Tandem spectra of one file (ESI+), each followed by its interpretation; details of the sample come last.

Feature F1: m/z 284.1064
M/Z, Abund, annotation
167.0606, 14, C11H7N2+
168.0642, 2, 
185.0714, 77, C11H9N2O+ loss of C4H5NO2
186.0751, 7, 
195.0558, 16, C12H7N2O+ loss of C3H7NO2
213.0664, 68, C12H9N2O2+ loss of C3H5NO
214.0695, 8, 
238.0980, 100, C14H12N3O+ loss of CH2O2
239.1010, 18, 
284.1029, 7, C15H14N3O3+ (precursor)
Identity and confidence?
C15H14N3O3+; most likely C15H13N3O3 as [M+H]+. No structure assigned. Estimated probability 0.98. Elutes at 28.2 min.
Ranked candidates for C15H13N3O3 [M+H]+: 2-(9H-pyrido[3,4-b]indole-3-carbonylamino)propanoic acid, CC(NC(=O)c1cc2c(cn1)[nH]c1ccccc12)C(=O)O (0.29); CC(NC(=O)c1nccc2c1[nH]c1ccccc12)C(=O)O (in silico) (0.15); something else (0.56)

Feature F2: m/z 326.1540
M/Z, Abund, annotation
167.0609, 4, 
185.0709, 20, C11H9N2O+
195.0562, 11, C12H7N2O+
213.0662, 33, C12H9N2O2+
214.0692, 5, 
224.0823, 6, C13H10N3O+
262.1341, 5, C17H16N3+ loss of CH2O2 + H2O
280.1450, 100, C17H18N3O+ loss of CH2O2
281.1483, 22, 
326.1497, 3, C18H20N3O3+ (precursor)
Best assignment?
C18H20N3O3+; most likely C18H19N3O3 as [M+H]+. No structure assigned. Estimated probability 0.98. Elutes at 34.8 min.
Ranked candidates for C18H19N3O3 [M+H]+: CCC(C)C(NC(=O)c1cc2c(cn1)[nH]c1ccccc12)C(=O)O (0.05); CC(C)CC(NC(=O)c1nccc2c1[nH]c1ccccc12)C(=O)O (in silico) (0.04); CC(C)CC(NC(=O)c1cc2c(cn1)[nH]c1ccccc12)C(=O)O (0.03); something else (0.88)

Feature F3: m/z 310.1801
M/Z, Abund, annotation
192.0771, 11, C9H10N3O2+
193.0977, 81, C10H13N2O2+
194.1001, 9, 
234.1295, 11, 
262.1231, 21, 
263.1268, 7, 
264.1709, 100, C14H22N3O2+ loss of CH2O2
265.1741, 23, 
283.2027, 9, 
310.1767, 36, C15H24N3O4+ (precursor)
What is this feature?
C15H24N3O4+; most likely C15H23N3O4 as [M+H]+. No structure assigned. Class: Carboxylic acids and derivatives. Estimated probability 0.94. Elutes at 28.2 min.

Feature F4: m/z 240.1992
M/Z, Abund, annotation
67.0543, 59, C5H7+
69.0700, 45, C5H9+
71.0486, 22, C4H7O+
81.0698, 79, C6H9+
83.0859, 26, C6H11+
93.0703, 45, C7H9+
95.0855, 100, C7H11+
107.0862, 61, C8H11+
109.1014, 38, C8H13+
121.1020, 68, C9H13+
Which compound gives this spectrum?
The ion is C14H26NO2+. Estimated probability 0.99. Elutes at 30.5 min.

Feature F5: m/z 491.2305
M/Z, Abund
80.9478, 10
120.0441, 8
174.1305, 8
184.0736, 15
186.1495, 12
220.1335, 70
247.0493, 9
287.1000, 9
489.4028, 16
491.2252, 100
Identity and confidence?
No confident match or formula. Elutes at 34.5 min.

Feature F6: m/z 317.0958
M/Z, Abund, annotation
197.0869, 5, 
225.0535, 4, 
233.1068, 5, C16H13N2+ loss of C3O3
243.0914, 12, C17H11N2+ loss of C2H2O3
271.0872, 60, C18H11N2O+ loss of CH2O2
271.1152, 4, 
272.0902, 8, 
289.0975, 100, C18H13N2O2+ loss of CO
290.1008, 25, 
317.0923, 10, C19H13N2O3+ (precursor)
Best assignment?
C19H13N2O3+; most likely C19H12N2O3 as [M+H]+. No structure assigned. Estimated probability 0.94. Elutes at 33.9 min.
Ranked candidates for C19H12N2O3 [M+H]+: 1-benzoyl-9H-pyrido[3,4-b]indole-3-carboxylic acid, O=C(O)c1cc2c([nH]c3ccccc32)c(C(=O)c2ccccc2)n1 (0.44); O=Cc1c2[nH]c3ccc(O)cc3c2cc2[nH]c3ccc(O)cc3c12 (0.07); O=Cc1c2[nH]c3ccc(O)cc3c2cc2[nH]c3c(O)cccc3c12 (0.07); O=Cc1c2[nH]c3c(O)cccc3c2cc2[nH]c3ccc(O)cc3c12 (0.05); something else (0.37)

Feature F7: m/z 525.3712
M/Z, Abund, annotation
70.0650, 10, C4H8N+
72.0815, 2, 
86.0963, 9, C5H12N+
198.1485, 11, C11H20NO2+
211.1474, 5, C16H19+
215.1393, 100, C10H19N2O3+
216.1412, 6, 
328.2227, 7, C16H30N3O4+
381.1925, 2, 
Identity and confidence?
C27H49N4O6+; most likely C27H48N4O6 as [M+H]+. No structure assigned. Estimated probability 0.94. Elutes at 28.7 min.

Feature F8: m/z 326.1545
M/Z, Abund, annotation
167.0603, 4, 
185.0710, 21, C11H9N2O+
195.0558, 12, C12H7N2O+
212.0820, 9, C12H10N3O+
213.0662, 37, C12H9N2O2+
224.0817, 4, C13H10N3O+
262.1343, 5, C17H16N3+ loss of CH2O2 + H2O
280.1449, 100, C17H18N3O+ loss of CH2O2
281.1480, 20, 
326.1499, 5, C18H20N3O3+ (precursor)
What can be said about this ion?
C18H20N3O3+; most likely C18H19N3O3 as [M+H]+. No structure assigned. Estimated probability 0.97. Elutes at 34.9 min.
Ranked candidates for C18H19N3O3 [M+H]+: CCC(C)C(NC(=O)c1cc2c(cn1)[nH]c1ccccc12)C(=O)O (0.05); CC(C)CC(NC(=O)c1nccc2c1[nH]c1ccccc12)C(=O)O (in silico) (0.04); CC(C)CC(NC(=O)c1cc2c(cn1)[nH]c1ccccc12)C(=O)O (0.03); something else (0.88)

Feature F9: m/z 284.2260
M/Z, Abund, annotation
67.0542, 8, C5H7+
69.0712, 7, 
79.0546, 10, C6H7+
83.0862, 6, C6H11+
86.0966, 100, C5H12N+
93.0703, 13, C7H9+
95.0851, 6, C7H11+
107.0857, 6, C8H11+
131.0002, 6, 
132.1027, 24, C6H14NO2+
Identity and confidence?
The ion is C16H30NO3+. Estimated probability 1.00. Elutes at 34.4 min.

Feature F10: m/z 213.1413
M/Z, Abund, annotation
70.0652, 9, C4H8N+
84.9591, 11, 
86.0962, 12, C5H12N+
91.0545, 6, C7H7+
114.0918, 5, 
122.0842, 64, C7H10N2+•
187.1246, 6, 
211.0868, 9, 
211.1452, 8, 
213.1393, 100, C14H17N2+ (precursor)
What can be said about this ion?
C14H17N2+; most likely C14H16N2 as [M+H]+. No structure assigned. Estimated probability 0.92. Elutes at 31.8 min.
Ranked candidates for C14H16N2 [M+H]+: 6-methyl-2-(2-phenylethyl)pyridin-3-amine, Cc1ccc(N)c(CCc2ccccc2)n1 (0.16); 4-methyl-2-(2-phenylethyl)pyridin-3-amine, Cc1ccnc(CCc2ccccc2)c1N (0.03); something else (0.81)

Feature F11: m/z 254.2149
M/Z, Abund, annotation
67.0542, 100, C5H7+
81.0696, 67, C6H9+
83.0855, 49, C6H11+
93.0702, 41, C7H9+
95.0855, 72, C7H11+
107.0855, 32, C8H11+
109.1016, 43, C8H13+
121.1015, 41, C9H13+
135.1168, 50, C10H15+
191.1799, 32, C14H23+ loss of CH5NO2
Best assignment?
The ion is C15H28NO2+. Estimated probability 1.00. Elutes at 33.0 min.

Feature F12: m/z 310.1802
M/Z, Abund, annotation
192.0769, 8, C9H10N3O2+
193.0976, 72, C10H13N2O2+
194.1005, 8, 
234.1278, 7, 
262.1226, 21, 
263.1265, 7, 
264.1710, 100, C14H22N3O2+ loss of CH2O2
265.1741, 16, 
283.2017, 5, 
310.1770, 32, C15H24N3O4+ (precursor)
Identity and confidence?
C15H24N3O4+; most likely C15H23N3O4 as [M+H]+. No structure assigned. Class: Carboxylic acids and derivatives. Estimated probability 0.95. Elutes at 28.2 min.

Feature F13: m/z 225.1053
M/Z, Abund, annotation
84.9595, 8, 
91.0548, 6, C7H7+
101.9501, 8, 
119.9495, 4, 
132.9586, 4, 
143.9961, 6, 
206.0844, 44, C14H10N2+•
207.0918, 97, C14H11N2+ loss of H2O
208.0961, 6, 
225.1028, 100, C14H13N2O+ (precursor)
Which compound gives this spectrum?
The ion is C14H13N2O+. Estimated probability 1.00. Elutes at 33.8 min.

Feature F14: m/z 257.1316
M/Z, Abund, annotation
131.0012, 8, 
172.0763, 9, C11H10NO+ loss of C4H7NO
187.0869, 100, C11H11N2O+ loss of C4H6O
188.0901, 11, 
197.1085, 18, C13H13N2+ loss of C2H4O2
200.0712, 28, C12H10NO2+ loss of C3H7N
201.0790, 36, C12H11NO2+•
215.0818, 88, C12H11N2O2+ loss of C3H6
216.0883, 17, 
257.1286, 70, C15H17N2O2+ (precursor)
Identity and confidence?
The ion is C15H17N2O2+. Estimated probability 0.99. Elutes at 31.9 min.

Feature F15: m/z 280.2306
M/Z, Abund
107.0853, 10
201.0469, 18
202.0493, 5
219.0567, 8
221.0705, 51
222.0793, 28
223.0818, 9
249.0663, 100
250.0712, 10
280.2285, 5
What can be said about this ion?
Unknown. Elutes at 31.0 min.

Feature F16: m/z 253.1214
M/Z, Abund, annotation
69.0697, 89, C5H9+
86.0964, 89, C5H12N+
112.0392, 22, C5H6NO2+
122.0242, 27, C6H4NO2+
139.0506, 90, C6H7N2O2+
140.0345, 33, C6H6NO3+
189.1026, 29, C11H13N2O+ loss of CH2O2 + H2O
195.0560, 12, 
207.1132, 100, C11H15N2O2+ loss of CH2O2
213.0665, 32, 
What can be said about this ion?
C12H17N2O4+; most likely C12H16N2O4 as [M+H]+. No structure assigned. Estimated probability 0.95. Elutes at 29.0 min.
Ranked candidates for C12H16N2O4 [M+H]+: CCC(C)C(NC(=O)c1ncccc1O)C(=O)O (0.44); CCC(C)C(NC(=O)c1ccc[nH]c1=O)C(=O)O (0.04); something else (0.52)

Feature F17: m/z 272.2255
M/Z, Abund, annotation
69.0698, 31, C5H9+
81.0700, 47, C6H9+
83.0862, 34, C6H11+
95.0857, 64, C7H11+
97.1014, 33, C7H13+
109.1012, 47, C8H13+
121.1012, 36, C9H13+
191.1796, 41, C14H23+ loss of CH7NO3
208.2064, 100, C14H26N+ loss of CH2O2 + H2O
254.2117, 53, C15H28NO2+ loss of H2O
Which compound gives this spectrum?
C15H30NO3+; most likely C15H29NO3 as [M+H]+. No structure assigned. Estimated probability 0.95. Elutes at 30.5 min.
Ranked candidates for C15H29NO3 [M+H]+: 15-amino-15-oxopentadecanoic acid, NC(=O)CCCCCCCCCCCCCC(=O)O (in silico) (0.16); something else (0.84)

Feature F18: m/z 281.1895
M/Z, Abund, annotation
125.0708, 9, C6H9N2O+
167.1181, 18, C9H15N2O+
181.1342, 51, C10H17N2O+
194.1414, 13, C11H18N2O+•
195.1498, 25, C11H19N2O+ loss of C4H6O2
235.1812, 11, C14H23N2O+ loss of CH2O2
237.1965, 100, C14H25N2O+ loss of CO2
238.2003, 11, 
279.0954, 8, 
281.1859, 13, C15H25N2O3+ (precursor)
Best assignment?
The ion is C15H25N2O3+. Estimated probability 0.99. Elutes at 29.4 min.

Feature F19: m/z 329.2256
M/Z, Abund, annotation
105.0709, 6, C8H9+
226.1593, 5, C16H20N+
242.1907, 7, C17H24N+ loss of C3H5NO2
256.2055, 10, C18H26N+ loss of C2H3NO2
257.2008, 5, C17H25N2+ loss of C3H4O2
268.2066, 7, C19H26N+ loss of CH3NO2
270.1856, 16, C18H24NO+ loss of C2H5NO
285.2327, 5, C19H29N2+ loss of CO2
312.1963, 100, C20H26NO2+ loss of NH3
313.1997, 22, 
What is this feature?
Ion formula probably C20H29N2O2+. Estimated probability 0.66. Elutes at 28.7 min.

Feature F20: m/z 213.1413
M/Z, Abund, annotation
70.0651, 10, C4H8N+
84.9596, 6, 
86.0969, 6, C5H12N+
91.0546, 6, C7H7+
98.0602, 5, 
122.0839, 58, C7H10N2+•
187.1226, 7, C12H15N2+ loss of C2H2
211.0864, 6, 
211.1441, 6, 
213.1390, 100, C14H17N2+ (precursor)
Best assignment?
C14H17N2+; most likely C14H16N2 as [M+H]+. No structure assigned. Estimated probability 0.93. Elutes at 31.8 min.
Ranked candidates for C14H16N2 [M+H]+: 6-methyl-2-(2-phenylethyl)pyridin-3-amine, Cc1ccc(N)c(CCc2ccccc2)n1 (0.16); 4-methyl-2-(2-phenylethyl)pyridin-3-amine, Cc1ccnc(CCc2ccccc2)c1N (0.03); something else (0.81)

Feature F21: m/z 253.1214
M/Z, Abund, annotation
69.0697, 90, C5H9+
86.0963, 100, C5H12N+
122.0241, 34, C6H4NO2+
139.0504, 97, C6H7N2O2+
140.0341, 36, C6H6NO3+
189.1025, 30, C11H13N2O+ loss of CH2O2 + H2O
195.0561, 13, 
207.1128, 100, C11H15N2O2+ loss of CH2O2
208.1171, 16, 
213.0659, 18, 
Identity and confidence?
C12H17N2O4+; most likely C12H16N2O4 as [M+H]+. No structure assigned. Class: Carboxylic acids and derivatives. Estimated probability 0.95. Elutes at 29.0 min.
Ranked candidates for C12H16N2O4 [M+H]+: CCC(C)C(NC(=O)c1ncccc1O)C(=O)O (0.44); CCC(C)C(NC(=O)c1ccc[nH]c1=O)C(=O)O (0.04); something else (0.52)

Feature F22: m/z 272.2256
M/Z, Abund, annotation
69.0696, 64, C5H9+
81.0700, 44, C6H9+
83.0856, 36, C6H11+
95.0857, 63, C7H11+
109.1016, 52, C8H13+
121.1018, 31, C9H13+
191.1795, 70, C14H23+ loss of CH7NO3
208.2063, 100, C14H26N+ loss of CH2O2 + H2O
209.1903, 37, C14H25O+ loss of CH5NO2
254.2117, 50, C15H28NO2+ loss of H2O
Which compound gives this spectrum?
The ion is C15H30NO3+. Estimated probability 1.00. Elutes at 30.5 min.

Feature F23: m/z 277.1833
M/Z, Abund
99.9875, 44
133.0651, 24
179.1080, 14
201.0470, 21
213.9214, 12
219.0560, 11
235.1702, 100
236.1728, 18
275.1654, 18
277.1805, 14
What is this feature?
No annotation. Elutes at 31.3 min.

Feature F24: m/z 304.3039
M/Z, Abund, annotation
58.0643, 2, 
91.0539, 65, C7H7+
92.0574, 4, 
151.0068, 3, 
180.1396, 3, 
212.2380, 100, C14H30N+ loss of C7H8
213.2400, 17, 
263.0978, 3, 
302.3081, 3, 
304.3003, 74, C21H38N+ (precursor)
Which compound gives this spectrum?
Benzododecinium, CCCCCCCCCCCC[N+](C)(C)Cc1ccccc1 or a close isomer (C21H38N, [M]+). Class: Benzene and substituted derivatives. Estimated probability 0.93. Elutes at 32.9 min.
Ranked candidates for C21H38N [M]+: Benzododecinium, CCCCCCCCCCCC[N+](C)(C)Cc1ccccc1 (0.93); something else (0.07)

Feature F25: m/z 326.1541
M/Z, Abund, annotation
167.0603, 3, 
185.0714, 21, C11H9N2O+
186.0750, 3, 
195.0555, 13, C12H7N2O+
213.0661, 36, C12H9N2O2+
214.0690, 5, 
224.0825, 5, C13H10N3O+
262.1339, 3, 
280.1450, 100, C17H18N3O+ loss of CH2O2
281.1484, 22, 
Annotation?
C18H20N3O3+; most likely C18H19N3O3 as [M+H]+. No structure assigned. Estimated probability 0.97. Elutes at 34.8 min.
Ranked candidates for C18H19N3O3 [M+H]+: CCC(C)C(NC(=O)c1cc2c(cn1)[nH]c1ccccc12)C(=O)O (0.05); CC(C)CC(NC(=O)c1nccc2c1[nH]c1ccccc12)C(=O)O (in silico) (0.04); CC(C)CC(NC(=O)c1cc2c(cn1)[nH]c1ccccc12)C(=O)O (0.03); something else (0.88)

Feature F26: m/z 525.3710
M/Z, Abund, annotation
70.0652, 17, C4H8N+
86.0962, 12, C5H12N+
198.1488, 12, C11H20NO2+
211.1462, 4, 
215.1392, 100, C10H19N2O3+
216.1414, 14, 
229.1542, 3, 
328.2224, 5, C16H30N3O4+
329.2274, 2, 
381.1906, 5, 
What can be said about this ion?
C27H49N4O6+; most likely C27H48N4O6 as [M+H]+. No structure assigned. Estimated probability 0.93. Elutes at 28.7 min.

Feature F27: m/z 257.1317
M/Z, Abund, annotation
187.0869, 81, C11H11N2O+ loss of C4H6O
188.0914, 9, 
197.1072, 7, C13H13N2+ loss of C2H4O2
200.0704, 33, C12H10NO2+ loss of C3H7N
201.0778, 23, C12H11NO2+•
214.0734, 7, 
215.0817, 100, C12H11N2O2+ loss of C3H6
216.0887, 25, C12H12N2O2+•
226.0854, 8, 
257.1294, 79, C15H17N2O2+ (precursor)
Annotation?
The ion is C15H17N2O2+. Estimated probability 0.99. Elutes at 31.9 min.

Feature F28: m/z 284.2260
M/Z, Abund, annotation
69.0699, 23, C5H9+
79.0545, 10, C6H7+
86.0966, 100, C5H12N+
87.0997, 11, 
93.0701, 8, C7H9+
95.0853, 8, C7H11+
107.0856, 7, C8H11+
121.1011, 7, C9H13+
132.1018, 23, C6H14NO2+
135.1171, 9, C10H15+
Which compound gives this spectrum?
The ion is C16H30NO3+. Class: Carboxylic acids and derivatives. Estimated probability 1.00. Elutes at 34.3 min.

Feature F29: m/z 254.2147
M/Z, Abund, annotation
67.0538, 97, C5H7+
81.0698, 100, C6H9+
83.0857, 27, C6H11+
93.0703, 37, C7H9+
95.0862, 57, C7H11+
107.0860, 29, C8H11+
109.1009, 65, C8H13+
135.1169, 45, C10H15+
191.1780, 30, 
237.1858, 34, C15H25O2+ loss of NH3
Annotation?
The ion is C15H28NO2+. Estimated probability 1.00. Elutes at 33.1 min.

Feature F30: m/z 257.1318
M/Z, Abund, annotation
84.0097, 20, 
187.0871, 80, C11H11N2O+ loss of C4H6O
188.0921, 9, 
197.1082, 42, C13H13N2+ loss of C2H4O2
198.1132, 9, 
200.0700, 46, C12H10NO2+ loss of C3H7N
201.0786, 16, C12H11NO2+•
215.0815, 100, C12H11N2O2+ loss of C3H6
216.0895, 21, C12H12N2O2+•
257.1290, 94, C15H17N2O2+ (precursor)
Identity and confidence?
The ion is C15H17N2O2+. Estimated probability 0.99. Elutes at 31.9 min.

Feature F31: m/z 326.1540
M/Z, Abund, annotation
167.0610, 4, C11H7N2+
185.0715, 19, C11H9N2O+
195.0558, 12, C12H7N2O+
213.0665, 33, C12H9N2O2+
214.0690, 4, 
224.0826, 4, 
262.1352, 4, C17H16N3+ loss of CH2O2 + H2O
280.1450, 100, C17H18N3O+ loss of CH2O2
281.1481, 21, 
326.1499, 4, C18H20N3O3+ (precursor)
Which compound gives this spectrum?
C18H20N3O3+; most likely C18H19N3O3 as [M+H]+. No structure assigned. Estimated probability 0.97. Elutes at 34.8 min.
Ranked candidates for C18H19N3O3 [M+H]+: CCC(C)C(NC(=O)c1cc2c(cn1)[nH]c1ccccc12)C(=O)O (0.05); CC(C)CC(NC(=O)c1nccc2c1[nH]c1ccccc12)C(=O)O (in silico) (0.04); CC(C)CC(NC(=O)c1cc2c(cn1)[nH]c1ccccc12)C(=O)O (0.03); something else (0.88)

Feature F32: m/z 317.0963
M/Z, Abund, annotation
81.0686, 3, 
225.0539, 3, 
243.0923, 6, C17H11N2+ loss of C2H2O3
271.0870, 34, C18H11N2O+ loss of CH2O2
272.0905, 6, 
289.0977, 100, C18H13N2O2+ loss of CO
290.1006, 26, 
299.0818, 7, C19H11N2O2+ loss of H2O
315.1782, 6, 
317.0922, 49, C19H13N2O3+ (precursor)
Best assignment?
C19H13N2O3+; most likely C19H12N2O3 as [M+H]+. No structure assigned. Estimated probability 0.94. Elutes at 33.9 min.
Ranked candidates for C19H12N2O3 [M+H]+: 1-benzoyl-9H-pyrido[3,4-b]indole-3-carboxylic acid, O=C(O)c1cc2c([nH]c3ccccc32)c(C(=O)c2ccccc2)n1 (0.44); O=Cc1c2[nH]c3ccc(O)cc3c2cc2[nH]c3ccc(O)cc3c12 (0.07); O=Cc1c2[nH]c3ccc(O)cc3c2cc2[nH]c3c(O)cccc3c12 (0.07); O=Cc1c2[nH]c3c(O)cccc3c2cc2[nH]c3ccc(O)cc3c12 (0.05); something else (0.37)

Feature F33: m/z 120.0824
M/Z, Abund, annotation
65.0386, 14, C5H5+ loss of C3H5N
72.0810, 24, 
77.0387, 15, C6H5+ loss of C2H5N
80.0500, 12, C5H6N+ loss of C3H4
82.0146, 9, 
91.0546, 19, C7H7+ loss of CH3N
103.0543, 100, C8H7+ loss of NH3
104.0577, 9, 
105.0451, 14, 
120.0808, 16, C8H10N+ (precursor)
What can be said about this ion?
The ion is C8H10N+. Estimated probability 0.91. Elutes at 32.6 min.

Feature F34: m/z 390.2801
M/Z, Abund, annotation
209.1287, 9, C11H17N2O2+
223.1433, 6, 
292.2036, 13, C18H28O3+•
293.1855, 5, C16H25N2O3+ loss of C6H11N
302.1869, 11, C17H24N3O2+ loss of C5H12O
306.2201, 6, C19H30O3+•
307.2018, 15, C17H27N2O3+ loss of C5H9N
316.2025, 15, C18H26N3O2+ loss of C4H10O
376.2603, 5, C21H34N3O3+ loss of CH2
390.2751, 100, C22H36N3O3+ (precursor)
What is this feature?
C22H36N3O3+; most likely C22H35N3O3 as [M+H]+. No structure assigned. Estimated probability 0.93. Elutes at 34.9 min.
Ranked candidates for C22H35N3O3 [M+H]+: CCC(C)(C)C(=O)Nc1cc(NC(=O)C(C)(C)C)cc(NC(=O)C(C)(C)C)c1 (0.14); CC(C)(C)CC(=O)Nc1cc(NC(=O)C(C)(C)C)cc(NC(=O)C(C)(C)C)c1 (0.09); something else (0.77)

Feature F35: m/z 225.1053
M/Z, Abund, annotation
84.9596, 4, 
86.0970, 3, 
91.0533, 3, 
101.9504, 4, 
119.9616, 3, 
205.0770, 7, 
206.0836, 31, C14H10N2+•
207.0919, 83, C14H11N2+ loss of H2O
208.0946, 12, 
225.1028, 100, C14H13N2O+ (precursor)
Identity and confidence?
The ion is C14H13N2O+. Estimated probability 1.00. Elutes at 33.9 min.

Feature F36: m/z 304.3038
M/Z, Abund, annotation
58.0650, 6, C3H8N+
91.0544, 72, C7H7+
92.0579, 7, 
212.2378, 100, C14H30N+ loss of C7H8
213.2415, 17, 
304.3005, 94, C21H38N+ (precursor)
Identity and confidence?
Benzododecinium, CCCCCCCCCCCC[N+](C)(C)Cc1ccccc1 or a close isomer (C21H38N, [M]+). Estimated probability 0.93. Elutes at 33.0 min.
Ranked candidates for C21H38N [M]+: Benzododecinium, CCCCCCCCCCCC[N+](C)(C)Cc1ccccc1 (0.93); something else (0.07)

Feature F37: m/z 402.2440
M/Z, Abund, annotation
86.0965, 25, C5H12N+
130.0660, 21, C9H8N+
187.0873, 6, C11H11N2O+
231.1246, 6, 
243.1502, 22, C15H19N2O+
255.1709, 100, C13H23N2O3+
256.1743, 12, 
271.2022, 10, C14H27N2O3+
289.1548, 9, C16H21N2O3+
384.2292, 11, C22H30N3O3+ loss of H2O
What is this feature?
C22H32N3O4+; most likely C22H31N3O4 as [M+H]+. No structure assigned. Estimated probability 0.90. Elutes at 29.4 min.

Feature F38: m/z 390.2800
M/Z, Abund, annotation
209.1291, 7, C11H17N2O2+
292.2025, 13, C16H26N3O2+ loss of C6H10O
293.1871, 4, C16H25N2O3+ loss of C6H11N
302.1870, 10, C17H24N3O2+ loss of C5H12O
307.2017, 8, C17H27N2O3+ loss of C5H9N
316.2025, 16, C18H26N3O2+ loss of C4H10O
317.2054, 3, 
372.2646, 3, C22H34N3O2+ loss of H2O
376.2602, 4, C21H34N3O3+ loss of CH2
390.2755, 100, C22H36N3O3+ (precursor)
Annotation?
C22H36N3O3+; most likely C22H35N3O3 as [M+H]+. No structure assigned. Estimated probability 0.95. Elutes at 34.9 min.
Ranked candidates for C22H35N3O3 [M+H]+: CCC(C)(C)C(=O)Nc1cc(NC(=O)C(C)(C)C)cc(NC(=O)C(C)(C)C)c1 (0.14); CC(C)(C)CC(=O)Nc1cc(NC(=O)C(C)(C)C)cc(NC(=O)C(C)(C)C)c1 (0.09); something else (0.77)

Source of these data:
Mass spectrometer: maXis
Study design: Paired omics dataset of Pseudomonas, Streptomyces and Nocardia strains grown in different media, with medium controls and blanks. Metabolites were profiled by LC-MS for molecular networking.
Preparation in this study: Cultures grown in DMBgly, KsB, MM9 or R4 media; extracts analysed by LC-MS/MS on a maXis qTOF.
Sample: run type: medium control; medium: MM9
Title: Dataset Creation from GNPS Molcular Networking - Pseudomonas, streptomycetes, and Nocardia spp.
Tags: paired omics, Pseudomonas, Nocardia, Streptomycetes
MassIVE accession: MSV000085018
